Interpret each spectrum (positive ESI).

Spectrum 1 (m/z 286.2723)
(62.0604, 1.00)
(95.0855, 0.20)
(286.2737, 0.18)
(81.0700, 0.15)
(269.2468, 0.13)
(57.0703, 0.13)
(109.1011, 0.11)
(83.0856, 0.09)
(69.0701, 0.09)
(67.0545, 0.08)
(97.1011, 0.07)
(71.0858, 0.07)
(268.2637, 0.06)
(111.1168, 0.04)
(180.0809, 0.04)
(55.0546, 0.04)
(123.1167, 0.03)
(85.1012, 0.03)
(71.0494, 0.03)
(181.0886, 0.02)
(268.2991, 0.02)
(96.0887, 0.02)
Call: N-acylethanolamine; NAE 15:0; C17H35NO2; [M+H]+. The spectrum gives chain length, not branching or attachment site. Observed at 281 s.
Fragment ions: 286.2737 precursor; 269.2468 C17H33O2+ (NH3 lost); 268.2637 C17H34NO+ (H2O lost); 111.1168 C8H15+; 109.1011 C8H13+; 97.1011 C7H13+; 95.0855 C7H11+; 83.0856 C6H11+; 81.0700 C6H9+; 71.0858 C5H11+; 69.0701 C5H9+; 67.0545 C5H7+; 62.0604 C2H8NO+; 57.0703 C4H9+

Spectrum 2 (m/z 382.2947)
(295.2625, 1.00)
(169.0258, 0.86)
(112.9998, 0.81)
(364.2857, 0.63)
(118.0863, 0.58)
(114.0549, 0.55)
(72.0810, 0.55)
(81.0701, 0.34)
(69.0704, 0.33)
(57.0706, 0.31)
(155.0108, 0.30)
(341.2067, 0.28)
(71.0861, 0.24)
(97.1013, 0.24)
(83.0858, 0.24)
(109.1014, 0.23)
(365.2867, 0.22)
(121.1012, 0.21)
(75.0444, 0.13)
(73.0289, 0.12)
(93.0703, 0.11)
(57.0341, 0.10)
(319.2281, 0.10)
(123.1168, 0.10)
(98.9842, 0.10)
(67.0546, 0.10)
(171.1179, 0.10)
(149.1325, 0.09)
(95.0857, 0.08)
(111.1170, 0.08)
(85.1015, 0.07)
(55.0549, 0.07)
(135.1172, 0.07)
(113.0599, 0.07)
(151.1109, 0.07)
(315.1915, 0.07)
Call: The ion is C22H40NO4+. Observed at 282 s.
Fragment ions: 364.2857 C22H38NO3+ (H2O lost); 319.2281 C20H31O3+ (C2H9NO lost); 295.2625 C19H35O2+ (C3H5NO2 lost); 151.1109 C10H15O+; 149.1325 C11H17+; 135.1172 C10H15+; 123.1168 C9H15+; 121.1012 C9H13+; 118.0863 C5H12NO2+; 114.0549 C5H8NO2+; 113.0599 C6H9O2+; 111.1170 C8H15+; 109.1014 C8H13+; 97.1013 C7H13+; 95.0857 C7H11+; 93.0703 C7H9+; 85.1015 C6H13+; 83.0858 C6H11+; 81.0701 C6H9+; 75.0444 C3H7O2+; 73.0289 C3H5O2+; 72.0810 C4H10N+; 71.0861 C5H11+; 69.0704 C5H9+; 67.0546 C5H7+; 57.0706 C4H9+; 57.0341 C3H5O+; 55.0549 C4H7+

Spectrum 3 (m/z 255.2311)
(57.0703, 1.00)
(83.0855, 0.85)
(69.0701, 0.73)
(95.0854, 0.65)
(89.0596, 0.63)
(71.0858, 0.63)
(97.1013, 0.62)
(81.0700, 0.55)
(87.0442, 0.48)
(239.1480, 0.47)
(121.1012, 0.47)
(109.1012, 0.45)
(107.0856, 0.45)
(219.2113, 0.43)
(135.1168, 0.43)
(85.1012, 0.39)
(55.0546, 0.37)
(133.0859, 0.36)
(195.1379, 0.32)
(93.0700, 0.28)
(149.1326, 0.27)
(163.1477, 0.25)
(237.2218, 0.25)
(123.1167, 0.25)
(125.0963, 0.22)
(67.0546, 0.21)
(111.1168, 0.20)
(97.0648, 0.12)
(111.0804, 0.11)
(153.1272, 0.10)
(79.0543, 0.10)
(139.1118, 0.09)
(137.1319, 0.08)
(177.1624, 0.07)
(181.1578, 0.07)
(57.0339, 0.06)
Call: The ion is C16H31O2+. Observed at 283 s.
Fragment ions: 237.2218 C16H29O+ (H2O lost); 219.2113 C16H27+ (2 H2O lost); 181.1578 C12H21O+ (C4H10O lost); 153.1272 C10H17O+; 139.1118 C9H15O+; 137.1319 C10H17+; 135.1168 C10H15+; 125.0963 C8H13O+; 123.1167 C9H15+; 121.1012 C9H13+; 111.1168 C8H15+; 111.0804 C7H11O+; 109.1012 C8H13+; 107.0856 C8H11+; 97.1013 C7H13+; 97.0648 C6H9O+; 95.0854 C7H11+; 93.0700 C7H9+; 87.0442 C4H7O2+; 85.1012 C6H13+; 83.0855 C6H11+; 81.0700 C6H9+; 79.0543 C6H7+; 71.0858 C5H11+; 69.0701 C5H9+; 67.0546 C5H7+; 57.0703 C4H9+; 57.0339 C3H5O+; 55.0546 C4H7+

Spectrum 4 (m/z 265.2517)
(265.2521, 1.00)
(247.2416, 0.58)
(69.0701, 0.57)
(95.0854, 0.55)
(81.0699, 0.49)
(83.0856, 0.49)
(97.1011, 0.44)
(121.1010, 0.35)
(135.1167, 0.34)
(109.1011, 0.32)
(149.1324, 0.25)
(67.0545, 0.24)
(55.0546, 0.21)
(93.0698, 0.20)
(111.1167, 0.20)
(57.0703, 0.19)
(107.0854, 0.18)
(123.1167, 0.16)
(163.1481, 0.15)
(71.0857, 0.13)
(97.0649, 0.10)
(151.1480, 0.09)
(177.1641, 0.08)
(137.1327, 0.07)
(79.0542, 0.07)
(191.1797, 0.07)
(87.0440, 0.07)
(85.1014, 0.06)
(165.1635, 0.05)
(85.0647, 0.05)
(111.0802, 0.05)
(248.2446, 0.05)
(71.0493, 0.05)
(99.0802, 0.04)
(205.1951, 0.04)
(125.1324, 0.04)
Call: The ion is C18H33O+. Observed at 284 s.
Fragment ions: 265.2521 precursor; 247.2416 C18H31+ (H2O lost); 205.1951 C15H25+ (C3H8O lost); 191.1797 C14H23+ (C4H10O lost); 177.1641 C13H21+ (C5H12O lost); 165.1635 C12H21+; 163.1481 C12H19+; 151.1480 C11H19+; 149.1324 C11H17+; 137.1327 C10H17+; 135.1167 C10H15+; 125.1324 C9H17+; 123.1167 C9H15+; 121.1010 C9H13+; 111.1167 C8H15+; 111.0802 C7H11O+; 109.1011 C8H13+; 107.0854 C8H11+; 99.0802 C6H11O+; 97.1011 C7H13+; 97.0649 C6H9O+; 95.0854 C7H11+; 93.0698 C7H9+; 85.1014 C6H13+; 85.0647 C5H9O+; 83.0856 C6H11+; 81.0699 C6H9+; 79.0542 C6H7+; 71.0857 C5H11+; 71.0493 C4H7O+; 69.0701 C5H9+; 67.0545 C5H7+; 57.0703 C4H9+; 55.0546 C4H7+

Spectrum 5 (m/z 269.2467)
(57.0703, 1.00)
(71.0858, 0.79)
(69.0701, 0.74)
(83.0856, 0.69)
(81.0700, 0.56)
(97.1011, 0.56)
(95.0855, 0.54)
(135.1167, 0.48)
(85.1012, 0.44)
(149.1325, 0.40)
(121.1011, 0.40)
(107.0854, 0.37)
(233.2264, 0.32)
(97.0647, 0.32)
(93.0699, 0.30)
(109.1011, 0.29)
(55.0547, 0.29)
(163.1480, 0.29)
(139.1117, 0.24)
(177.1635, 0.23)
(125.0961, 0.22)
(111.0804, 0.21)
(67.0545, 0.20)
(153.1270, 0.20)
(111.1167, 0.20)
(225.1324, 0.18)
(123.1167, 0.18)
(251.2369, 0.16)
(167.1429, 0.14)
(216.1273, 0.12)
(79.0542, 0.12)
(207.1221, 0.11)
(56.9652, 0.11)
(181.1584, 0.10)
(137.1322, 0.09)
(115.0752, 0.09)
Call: The ion is C17H33O2+. Observed at 285 s.
Fragment ions: 251.2369 C17H31O+ (H2O lost); 233.2264 C17H29+ (2 H2O lost); 181.1584 C12H21O+ (C5H12O lost); 167.1429 C11H19O+; 153.1270 C10H17O+; 139.1117 C9H15O+; 137.1322 C10H17+; 135.1167 C10H15+; 125.0961 C8H13O+; 123.1167 C9H15+; 121.1011 C9H13+; 115.0752 C6H11O2+; 111.1167 C8H15+; 111.0804 C7H11O+; 109.1011 C8H13+; 107.0854 C8H11+; 97.1011 C7H13+; 97.0647 C6H9O+; 95.0855 C7H11+; 93.0699 C7H9+; 85.1012 C6H13+; 83.0856 C6H11+; 81.0700 C6H9+; 79.0542 C6H7+; 71.0858 C5H11+; 69.0701 C5H9+; 67.0545 C5H7+; 57.0703 C4H9+; 55.0547 C4H7+
Candidates for C17H34O3 [M+H-H2O]+, with the chance of each: methyl 7-hydroxyhexadecanoate, CCCCCCCCCC(O)CCCCCC(=O)OC 7%; methyl 10-hydroxyhexadecanoate, CCCCCCC(O)CCCCCCCCC(=O)OC 7%; methyl 8-hydroxyhexadecanoate, CCCCCCCCC(O)CCCCCCC(=O)OC 6%; methyl 6-hydroxyhexadecanoate, CCCCCCCCCCC(O)CCCCC(=O)OC 5%; methyl 9-hydroxyhexadecanoate, CCCCCCCC(O)CCCCCCCC(=O)OC 3%; other 72%

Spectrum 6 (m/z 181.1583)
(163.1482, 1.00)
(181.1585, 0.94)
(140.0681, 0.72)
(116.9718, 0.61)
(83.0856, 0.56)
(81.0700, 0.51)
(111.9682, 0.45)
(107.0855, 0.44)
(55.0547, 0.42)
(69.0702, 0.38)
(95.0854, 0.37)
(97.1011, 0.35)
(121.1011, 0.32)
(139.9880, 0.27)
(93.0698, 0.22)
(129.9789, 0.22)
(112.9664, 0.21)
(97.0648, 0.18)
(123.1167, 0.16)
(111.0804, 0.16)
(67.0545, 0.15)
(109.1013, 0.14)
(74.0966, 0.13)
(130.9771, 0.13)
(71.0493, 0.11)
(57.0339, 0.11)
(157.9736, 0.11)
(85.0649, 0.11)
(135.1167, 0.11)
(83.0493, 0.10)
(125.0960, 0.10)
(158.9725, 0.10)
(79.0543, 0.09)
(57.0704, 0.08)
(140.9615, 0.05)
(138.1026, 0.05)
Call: The ion is C12H21O+. Observed at 288 s.
Fragment ions: 181.1585 precursor; 163.1482 C12H19+ (H2O lost); 135.1167 C10H15+ (C2H6O lost); 125.0960 C8H13O+ (C4H8 lost); 123.1167 C9H15+ (C3H6O lost); 121.1011 C9H13+ (C3H8O lost); 111.0804 C7H11O+ (C5H10 lost); 109.1013 C8H13+ (C4H8O lost); 107.0855 C8H11+ (C4H10O lost); 97.1011 C7H13+ (C5H8O lost); 97.0648 C6H9O+ (C6H12 lost); 95.0854 C7H11+ (C5H10O lost); 93.0698 C7H9+ (C5H12O lost); 85.0649 C5H9O+ (C7H12 lost); 83.0856 C6H11+ (C6H10O lost); 83.0493 C5H7O+ (C7H14 lost); 81.0700 C6H9+; 79.0543 C6H7+; 71.0493 C4H7O+; 69.0702 C5H9+; 67.0545 C5H7+; 57.0704 C4H9+; 57.0339 C3H5O+; 55.0547 C4H7+

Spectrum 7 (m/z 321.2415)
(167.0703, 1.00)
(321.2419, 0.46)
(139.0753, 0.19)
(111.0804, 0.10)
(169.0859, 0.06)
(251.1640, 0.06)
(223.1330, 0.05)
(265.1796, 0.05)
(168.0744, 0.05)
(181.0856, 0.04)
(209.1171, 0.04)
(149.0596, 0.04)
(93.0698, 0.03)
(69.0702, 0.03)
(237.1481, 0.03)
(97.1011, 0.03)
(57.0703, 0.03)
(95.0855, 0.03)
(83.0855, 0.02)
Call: Best ion formula, uncertain: C20H33O3+. Observed at 289 s.
Fragment ions: 321.2419 precursor; 265.1796 C16H25O3+ (C4H8 lost); 251.1640 C15H23O3+ (C5H10 lost); 223.1330 C13H19O3+ (C7H14 lost); 181.0856 C10H13O3+; 169.0859 C9H13O3+; 167.0703 C9H11O3+; 139.0753 C8H11O2+; 111.0804 C7H11O+

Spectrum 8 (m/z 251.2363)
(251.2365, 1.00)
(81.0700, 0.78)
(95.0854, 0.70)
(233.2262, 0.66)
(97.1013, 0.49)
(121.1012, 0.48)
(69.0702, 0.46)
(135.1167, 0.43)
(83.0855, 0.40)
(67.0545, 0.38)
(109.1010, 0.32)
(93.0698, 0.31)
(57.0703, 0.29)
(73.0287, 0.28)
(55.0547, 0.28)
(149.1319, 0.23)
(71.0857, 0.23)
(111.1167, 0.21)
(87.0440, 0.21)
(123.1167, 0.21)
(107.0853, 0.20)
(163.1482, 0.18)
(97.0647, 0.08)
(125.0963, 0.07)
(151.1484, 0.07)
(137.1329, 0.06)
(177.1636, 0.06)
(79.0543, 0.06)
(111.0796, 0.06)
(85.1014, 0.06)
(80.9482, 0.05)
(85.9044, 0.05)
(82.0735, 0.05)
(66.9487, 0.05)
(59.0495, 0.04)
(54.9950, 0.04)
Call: The ion is C17H31O+. Observed at 290 s.
Fragment ions: 251.2365 precursor; 233.2262 C17H29+ (H2O lost); 177.1636 C13H21+ (C4H10O lost); 163.1482 C12H19+ (C5H12O lost); 151.1484 C11H19+; 149.1319 C11H17+; 137.1329 C10H17+; 135.1167 C10H15+; 125.0963 C8H13O+; 123.1167 C9H15+; 121.1012 C9H13+; 111.1167 C8H15+; 111.0796 C7H11O+; 109.1010 C8H13+; 107.0853 C8H11+; 97.1013 C7H13+; 97.0647 C6H9O+; 95.0854 C7H11+; 93.0698 C7H9+; 85.1014 C6H13+; 83.0855 C6H11+; 81.0700 C6H9+; 79.0543 C6H7+; 71.0857 C5H11+; 69.0702 C5H9+; 67.0545 C5H7+; 59.0495 C3H7O+; 57.0703 C4H9+; 55.0547 C4H7+

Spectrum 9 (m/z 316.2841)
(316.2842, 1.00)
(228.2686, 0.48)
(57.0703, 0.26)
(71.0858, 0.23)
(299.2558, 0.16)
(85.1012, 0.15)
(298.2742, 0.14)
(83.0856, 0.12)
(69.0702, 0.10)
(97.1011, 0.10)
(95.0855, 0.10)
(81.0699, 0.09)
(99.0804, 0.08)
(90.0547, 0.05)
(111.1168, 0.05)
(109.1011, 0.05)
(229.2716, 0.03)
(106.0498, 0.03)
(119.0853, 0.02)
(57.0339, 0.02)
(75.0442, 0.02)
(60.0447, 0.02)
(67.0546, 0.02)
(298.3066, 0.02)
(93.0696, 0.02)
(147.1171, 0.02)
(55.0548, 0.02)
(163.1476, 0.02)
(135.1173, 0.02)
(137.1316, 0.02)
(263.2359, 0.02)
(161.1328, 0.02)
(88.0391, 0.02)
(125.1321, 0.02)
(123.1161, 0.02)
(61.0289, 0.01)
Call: Ion C18H38NO3+, likely [M+H]+ of C18H37NO3; structure open. Observed at 290 s.
Fragment ions: 316.2842 precursor; 298.2742 C18H36NO2+ (H2O lost); 228.2686 C15H34N+ (C3H4O3 lost); 147.1171 C11H15+; 119.0853 C9H11+; 111.1168 C8H15+; 109.1011 C8H13+; 106.0498 C3H8NO3+; 99.0804 C6H11O+; 97.1011 C7H13+; 95.0855 C7H11+; 93.0696 C7H9+; 90.0547 C3H8NO2+; 85.1012 C6H13+; 83.0856 C6H11+; 81.0699 C6H9+; 75.0442 C3H7O2+; 71.0858 C5H11+; 69.0702 C5H9+; 67.0546 C5H7+; 60.0447 C2H6NO+; 57.0703 C4H9+; 57.0339 C3H5O+
Candidates for C18H37NO3 [M+H]+, with the chance of each: CCCCCCCCCCCCCCCNC(=O)C(O)CO (in silico) 20%; other 80%

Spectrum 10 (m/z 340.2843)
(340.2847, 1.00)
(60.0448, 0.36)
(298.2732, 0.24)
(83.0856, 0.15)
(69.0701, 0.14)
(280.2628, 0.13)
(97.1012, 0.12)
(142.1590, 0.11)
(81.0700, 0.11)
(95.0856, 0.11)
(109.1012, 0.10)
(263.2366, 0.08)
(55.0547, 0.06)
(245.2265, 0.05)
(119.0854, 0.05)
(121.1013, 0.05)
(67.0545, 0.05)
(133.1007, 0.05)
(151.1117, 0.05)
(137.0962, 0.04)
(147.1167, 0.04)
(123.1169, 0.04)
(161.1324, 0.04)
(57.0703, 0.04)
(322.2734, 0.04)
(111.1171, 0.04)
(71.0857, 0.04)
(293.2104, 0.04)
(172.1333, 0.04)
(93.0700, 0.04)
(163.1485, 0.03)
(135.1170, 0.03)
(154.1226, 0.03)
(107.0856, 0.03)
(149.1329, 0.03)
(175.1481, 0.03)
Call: Ion C20H38NO3+, likely [M+H]+ of C20H37NO3; structure open. Observed at 298 s.
Fragment ions: 340.2847 precursor; 322.2734 C20H36NO2+ (H2O lost); 298.2732 C18H36NO2+ (C2H2O lost); 280.2628 C18H34NO+ (C2H4O2 lost); 263.2366 C18H31O+ (C2H7NO2 lost); 245.2265 C18H29+ (C2H9NO3 lost); 175.1481 C13H19+; 172.1333 C9H18NO2+; 163.1485 C12H19+; 161.1324 C12H17+; 154.1226 C9H16NO+; 151.1117 C10H15O+; 149.1329 C11H17+; 147.1167 C11H15+; 142.1590 C9H20N+; 137.0962 C9H13O+; 135.1170 C10H15+; 133.1007 C10H13+; 123.1169 C9H15+; 121.1013 C9H13+; 119.0854 C9H11+; 111.1171 C8H15+; 109.1012 C8H13+; 107.0856 C8H11+; 97.1012 C7H13+; 95.0856 C7H11+; 93.0700 C7H9+; 83.0856 C6H11+; 81.0700 C6H9+; 71.0857 C5H11+; 69.0701 C5H9+; 67.0545 C5H7+; 60.0448 C2H6NO+; 57.0703 C4H9+; 55.0547 C4H7+

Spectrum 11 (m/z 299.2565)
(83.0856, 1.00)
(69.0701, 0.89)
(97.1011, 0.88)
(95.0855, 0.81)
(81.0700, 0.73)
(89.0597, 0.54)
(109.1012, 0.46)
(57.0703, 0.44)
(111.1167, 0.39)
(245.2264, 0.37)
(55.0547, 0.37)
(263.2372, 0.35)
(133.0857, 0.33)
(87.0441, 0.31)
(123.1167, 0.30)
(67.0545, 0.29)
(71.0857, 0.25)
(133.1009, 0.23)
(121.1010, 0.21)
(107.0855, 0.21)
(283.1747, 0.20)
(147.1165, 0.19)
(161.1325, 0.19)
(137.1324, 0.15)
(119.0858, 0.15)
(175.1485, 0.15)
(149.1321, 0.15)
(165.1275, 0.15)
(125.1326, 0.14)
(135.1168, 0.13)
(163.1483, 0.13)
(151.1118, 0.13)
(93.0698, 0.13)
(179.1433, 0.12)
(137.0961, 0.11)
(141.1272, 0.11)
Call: The ion is C18H35O3+. Observed at 303 s.
Fragment ions: 263.2372 C18H31O+ (2 H2O lost); 245.2264 C18H29+ (3 H2O lost); 163.1483 C12H19+; 161.1325 C12H17+; 151.1118 C10H15O+; 149.1321 C11H17+; 147.1165 C11H15+; 141.1272 C9H17O+; 137.1324 C10H17+; 137.0961 C9H13O+; 135.1168 C10H15+; 133.1009 C10H13+; 125.1326 C9H17+; 123.1167 C9H15+; 121.1010 C9H13+; 119.0858 C9H11+; 111.1167 C8H15+; 109.1012 C8H13+; 107.0855 C8H11+; 97.1011 C7H13+; 95.0855 C7H11+; 93.0698 C7H9+; 87.0441 C4H7O2+; 83.0856 C6H11+; 81.0700 C6H9+; 71.0857 C5H11+; 69.0701 C5H9+; 67.0545 C5H7+; 57.0703 C4H9+; 55.0547 C4H7+

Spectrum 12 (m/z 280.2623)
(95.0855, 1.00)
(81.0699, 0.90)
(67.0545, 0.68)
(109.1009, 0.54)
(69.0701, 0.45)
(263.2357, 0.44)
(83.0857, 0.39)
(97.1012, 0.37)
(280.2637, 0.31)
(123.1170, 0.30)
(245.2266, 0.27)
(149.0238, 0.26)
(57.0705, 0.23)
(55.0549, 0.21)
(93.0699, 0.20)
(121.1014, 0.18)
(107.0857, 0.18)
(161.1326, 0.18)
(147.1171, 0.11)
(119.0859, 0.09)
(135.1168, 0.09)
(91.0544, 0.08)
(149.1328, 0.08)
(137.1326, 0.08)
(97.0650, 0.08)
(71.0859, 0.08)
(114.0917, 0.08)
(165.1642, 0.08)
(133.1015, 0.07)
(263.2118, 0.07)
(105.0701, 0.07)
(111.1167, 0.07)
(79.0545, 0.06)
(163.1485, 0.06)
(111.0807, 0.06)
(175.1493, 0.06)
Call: The ion is C18H34NO+. Observed at 303 s.
Fragment ions: 280.2637 precursor; 263.2357 C18H31O+ (NH3 lost); 245.2266 C18H29+ (H2O + NH3 lost); 165.1642 C12H21+; 163.1485 C12H19+; 149.1328 C11H17+; 147.1171 C11H15+; 137.1326 C10H17+; 135.1168 C10H15+; 133.1015 C10H13+; 123.1170 C9H15+; 121.1014 C9H13+; 119.0859 C9H11+; 114.0917 C6H12NO+; 111.1167 C8H15+; 111.0807 C7H11O+; 109.1009 C8H13+; 107.0857 C8H11+; 105.0701 C8H9+; 97.1012 C7H13+; 97.0650 C6H9O+; 95.0855 C7H11+; 93.0699 C7H9+; 91.0544 C7H7+; 83.0857 C6H11+; 81.0699 C6H9+; 79.0545 C6H7+; 71.0859 C5H11+; 69.0701 C5H9+; 67.0545 C5H7+; 57.0705 C4H9+; 55.0549 C4H7+

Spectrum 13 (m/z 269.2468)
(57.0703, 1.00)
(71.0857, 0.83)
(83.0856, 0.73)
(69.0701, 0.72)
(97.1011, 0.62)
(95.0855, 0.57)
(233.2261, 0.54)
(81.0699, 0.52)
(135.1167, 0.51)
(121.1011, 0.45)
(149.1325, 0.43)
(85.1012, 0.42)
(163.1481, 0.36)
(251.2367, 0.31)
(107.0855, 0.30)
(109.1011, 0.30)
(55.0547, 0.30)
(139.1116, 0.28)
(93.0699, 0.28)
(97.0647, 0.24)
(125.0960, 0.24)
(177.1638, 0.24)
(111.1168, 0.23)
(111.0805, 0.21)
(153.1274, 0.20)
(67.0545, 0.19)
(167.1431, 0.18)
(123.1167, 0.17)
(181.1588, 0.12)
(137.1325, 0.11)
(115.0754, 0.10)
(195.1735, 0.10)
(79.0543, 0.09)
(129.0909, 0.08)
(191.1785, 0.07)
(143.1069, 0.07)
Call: The ion is C17H33O2+. Observed at 306 s.
Fragment ions: 251.2367 C17H31O+ (H2O lost); 233.2261 C17H29+ (2 H2O lost); 195.1735 C13H23O+ (C4H10O lost); 191.1785 C14H23+ (C3H10O2 lost); 181.1588 C12H21O+ (C5H12O lost); 167.1431 C11H19O+; 153.1274 C10H17O+; 143.1069 C8H15O2+; 139.1116 C9H15O+; 137.1325 C10H17+; 135.1167 C10H15+; 129.0909 C7H13O2+; 125.0960 C8H13O+; 123.1167 C9H15+; 121.1011 C9H13+; 115.0754 C6H11O2+; 111.1168 C8H15+; 111.0805 C7H11O+; 109.1011 C8H13+; 107.0855 C8H11+; 97.1011 C7H13+; 97.0647 C6H9O+; 95.0855 C7H11+; 93.0699 C7H9+; 85.1012 C6H13+; 83.0856 C6H11+; 81.0699 C6H9+; 79.0543 C6H7+; 71.0857 C5H11+; 69.0701 C5H9+; 67.0545 C5H7+; 57.0703 C4H9+; 55.0547 C4H7+
Candidates for C17H34O3 [M+H-H2O]+, with the chance of each: methyl 7-hydroxyhexadecanoate, CCCCCCCCCC(O)CCCCCC(=O)OC 7%; methyl 10-hydroxyhexadecanoate, CCCCCCC(O)CCCCCCCCC(=O)OC 7%; methyl 8-hydroxyhexadecanoate, CCCCCCCCC(O)CCCCCCC(=O)OC 6%; methyl 6-hydroxyhexadecanoate, CCCCCCCCCCC(O)CCCCC(=O)OC 5%; methyl 9-hydroxyhexadecanoate, CCCCCCCC(O)CCCCCCCC(=O)OC 3%; other 72%

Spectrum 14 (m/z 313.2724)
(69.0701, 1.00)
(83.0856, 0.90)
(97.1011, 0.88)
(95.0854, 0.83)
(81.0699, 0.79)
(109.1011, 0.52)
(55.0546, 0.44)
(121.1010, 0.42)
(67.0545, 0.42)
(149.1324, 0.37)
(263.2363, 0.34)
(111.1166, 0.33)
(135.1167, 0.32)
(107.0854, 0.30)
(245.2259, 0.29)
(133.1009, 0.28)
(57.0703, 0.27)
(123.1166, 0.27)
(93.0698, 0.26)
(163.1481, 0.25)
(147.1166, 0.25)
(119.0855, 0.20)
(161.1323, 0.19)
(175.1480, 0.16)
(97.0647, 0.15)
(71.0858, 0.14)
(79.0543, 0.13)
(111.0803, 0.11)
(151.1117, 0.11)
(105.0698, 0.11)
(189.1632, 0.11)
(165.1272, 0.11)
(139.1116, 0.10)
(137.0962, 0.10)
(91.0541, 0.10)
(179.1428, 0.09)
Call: The ion is C19H37O3+. Observed at 307 s.
Fragment ions: 263.2363 C18H31O+ (CH6O2 lost); 245.2259 C18H29+ (CH8O3 lost); 165.1272 C11H17O+; 163.1481 C12H19+; 161.1323 C12H17+; 151.1117 C10H15O+; 149.1324 C11H17+; 147.1166 C11H15+; 139.1116 C9H15O+; 137.0962 C9H13O+; 135.1167 C10H15+; 133.1009 C10H13+; 123.1166 C9H15+; 121.1010 C9H13+; 119.0855 C9H11+; 111.1166 C8H15+; 111.0803 C7H11O+; 109.1011 C8H13+; 107.0854 C8H11+; 105.0698 C8H9+; 97.1011 C7H13+; 97.0647 C6H9O+; 95.0854 C7H11+; 93.0698 C7H9+; 91.0541 C7H7+; 83.0856 C6H11+; 81.0699 C6H9+; 79.0543 C6H7+; 71.0858 C5H11+; 69.0701 C5H9+; 67.0545 C5H7+; 57.0703 C4H9+; 55.0546 C4H7+

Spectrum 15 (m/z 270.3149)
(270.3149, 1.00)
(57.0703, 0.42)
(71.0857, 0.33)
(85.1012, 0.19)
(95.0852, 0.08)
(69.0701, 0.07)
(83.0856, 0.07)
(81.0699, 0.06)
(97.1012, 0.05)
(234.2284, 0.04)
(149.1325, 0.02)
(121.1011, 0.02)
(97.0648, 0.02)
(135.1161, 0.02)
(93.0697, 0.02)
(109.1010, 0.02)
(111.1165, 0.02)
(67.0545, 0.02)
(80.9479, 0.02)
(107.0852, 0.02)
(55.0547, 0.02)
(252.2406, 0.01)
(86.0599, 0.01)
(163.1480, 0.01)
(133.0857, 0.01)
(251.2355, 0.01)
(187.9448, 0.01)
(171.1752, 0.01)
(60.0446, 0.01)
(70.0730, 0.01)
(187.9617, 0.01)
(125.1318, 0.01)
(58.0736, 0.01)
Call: The ion is C18H40N+. Likely class: Organonitrogen compounds. Observed at 309 s.
Fragment ions: 270.3149 precursor; 111.1165 C8H15+; 97.1012 C7H13+; 85.1012 C6H13+; 83.0856 C6H11+; 71.0857 C5H11+; 69.0701 C5H9+; 57.0703 C4H9+

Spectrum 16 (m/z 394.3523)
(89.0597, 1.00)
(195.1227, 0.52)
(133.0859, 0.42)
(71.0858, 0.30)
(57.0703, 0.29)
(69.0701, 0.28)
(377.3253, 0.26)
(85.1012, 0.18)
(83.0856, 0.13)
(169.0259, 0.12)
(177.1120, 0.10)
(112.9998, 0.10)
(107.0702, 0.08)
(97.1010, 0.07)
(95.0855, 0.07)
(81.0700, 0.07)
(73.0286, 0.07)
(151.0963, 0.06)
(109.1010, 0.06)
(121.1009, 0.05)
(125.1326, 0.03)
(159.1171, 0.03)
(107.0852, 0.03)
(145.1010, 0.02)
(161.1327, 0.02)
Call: Ion C21H48NO5+, likely [M+NH4]+ of C21H44O5; structure open. Observed at 313 s.
Fragment ions: 377.3253 C21H45O5+ (NH3 lost); 195.1227 C8H19O5+; 151.0963 C6H15O4+; 121.1009 C9H13+; 109.1010 C8H13+; 107.0702 C4H11O3+; 97.1010 C7H13+; 95.0855 C7H11+; 85.1012 C6H13+; 83.0856 C6H11+; 81.0700 C6H9+; 73.0286 C3H5O2+; 71.0858 C5H11+; 69.0701 C5H9+; 57.0703 C4H9+
Candidates for C21H44O5 [M+NH4]+, with the chance of each: 2-[2-[2-(2-tridecoxyethoxy)ethoxy]ethoxy]ethanol, CCCCCCCCCCCCCOCCOCCOCCOCCO 30%; 2-[2-[2-[2-(11-methyldodecoxy)ethoxy]ethoxy]ethoxy]ethanol, CC(C)CCCCCCCCCCOCCOCCOCCOCCO 5%; other 65%

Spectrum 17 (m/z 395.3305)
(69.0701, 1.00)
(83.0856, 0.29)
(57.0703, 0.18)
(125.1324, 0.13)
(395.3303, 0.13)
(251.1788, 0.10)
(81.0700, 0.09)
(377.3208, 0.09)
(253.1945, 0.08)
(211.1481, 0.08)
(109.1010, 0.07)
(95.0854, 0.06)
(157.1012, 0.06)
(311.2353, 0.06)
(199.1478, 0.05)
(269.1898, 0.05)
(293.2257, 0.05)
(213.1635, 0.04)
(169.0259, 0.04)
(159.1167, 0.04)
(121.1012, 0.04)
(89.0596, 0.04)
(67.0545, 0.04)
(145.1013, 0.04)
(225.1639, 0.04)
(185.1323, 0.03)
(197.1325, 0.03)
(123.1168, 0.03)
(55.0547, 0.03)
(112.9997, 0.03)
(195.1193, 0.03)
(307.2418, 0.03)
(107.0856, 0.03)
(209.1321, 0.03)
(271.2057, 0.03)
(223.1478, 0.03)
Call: Ion C28H43O+, likely [M+H]+ of C28H42O; structure open. Likely class: Steroids and steroid derivatives. Observed at 314 s.
Fragment ions: 395.3303 precursor; 377.3208 C28H41+ (H2O lost); 311.2353 C22H31O+ (C6H12 lost); 293.2257 C22H29+; 269.1898 C19H25O+; 253.1945 C19H25+; 251.1788 C19H23+; 213.1635 C16H21+; 211.1481 C16H19+; 199.1478 C15H19+; 157.1012 C12H13+; 125.1324 C9H17+; 109.1010 C8H13+; 95.0854 C7H11+; 83.0856 C6H11+; 81.0700 C6H9+; 69.0701 C5H9+; 57.0703 C4H9+
Candidates, with the chance of each: CC(C)C(C)C=CC(C)C1CC=C2C3=C(CCC21C)C1(C)CCC(O)CC1=CC3 as [M+H]+ 18%; Cerevisterol, CC(C)C(C)C=CC(C)C1CCC2C3=CC(O)C4(O)CC(O)CCC4(C)C3CCC21C as [M+H-2H2O]+ 14%; other 68%

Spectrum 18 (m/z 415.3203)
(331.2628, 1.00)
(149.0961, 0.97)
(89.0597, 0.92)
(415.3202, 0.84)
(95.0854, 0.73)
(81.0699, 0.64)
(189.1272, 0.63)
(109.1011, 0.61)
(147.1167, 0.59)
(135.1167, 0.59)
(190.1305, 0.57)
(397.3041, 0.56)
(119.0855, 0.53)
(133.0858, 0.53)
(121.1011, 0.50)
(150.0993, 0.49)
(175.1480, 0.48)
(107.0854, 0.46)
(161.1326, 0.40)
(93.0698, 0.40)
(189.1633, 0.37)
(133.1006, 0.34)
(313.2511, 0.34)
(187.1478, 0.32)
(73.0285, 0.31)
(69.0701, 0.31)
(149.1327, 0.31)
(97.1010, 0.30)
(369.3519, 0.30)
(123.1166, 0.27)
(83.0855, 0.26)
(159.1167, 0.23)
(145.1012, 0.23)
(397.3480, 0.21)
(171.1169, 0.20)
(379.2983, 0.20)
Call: The ion is C27H43O3+. Observed at 319 s.
Fragment ions: 415.3202 precursor; 379.2983 C27H39O+ (2 H2O lost); 331.2628 C22H35O2+ (C5H8O lost); 313.2511 C22H33O+; 189.1633 C14H21+; 189.1272 C13H17O+; 187.1478 C14H19+; 175.1480 C13H19+; 171.1169 C13H15+; 161.1326 C12H17+; 159.1167 C12H15+; 149.1327 C11H17+; 149.0961 C10H13O+; 147.1167 C11H15+; 145.1012 C11H13+; 135.1167 C10H15+; 133.1006 C10H13+; 123.1166 C9H15+; 121.1011 C9H13+; 119.0855 C9H11+; 109.1011 C8H13+; 107.0854 C8H11+; 97.1010 C7H13+; 95.0854 C7H11+; 93.0698 C7H9+; 83.0855 C6H11+; 81.0699 C6H9+; 73.0285 C3H5O2+; 69.0701 C5H9+

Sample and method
Source given for the study: environmental samples
Instrument: Q Exactive
Preparation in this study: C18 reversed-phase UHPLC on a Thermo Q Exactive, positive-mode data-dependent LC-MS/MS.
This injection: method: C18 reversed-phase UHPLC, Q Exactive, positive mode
Project: EMP 500 Metabolomics
Tags: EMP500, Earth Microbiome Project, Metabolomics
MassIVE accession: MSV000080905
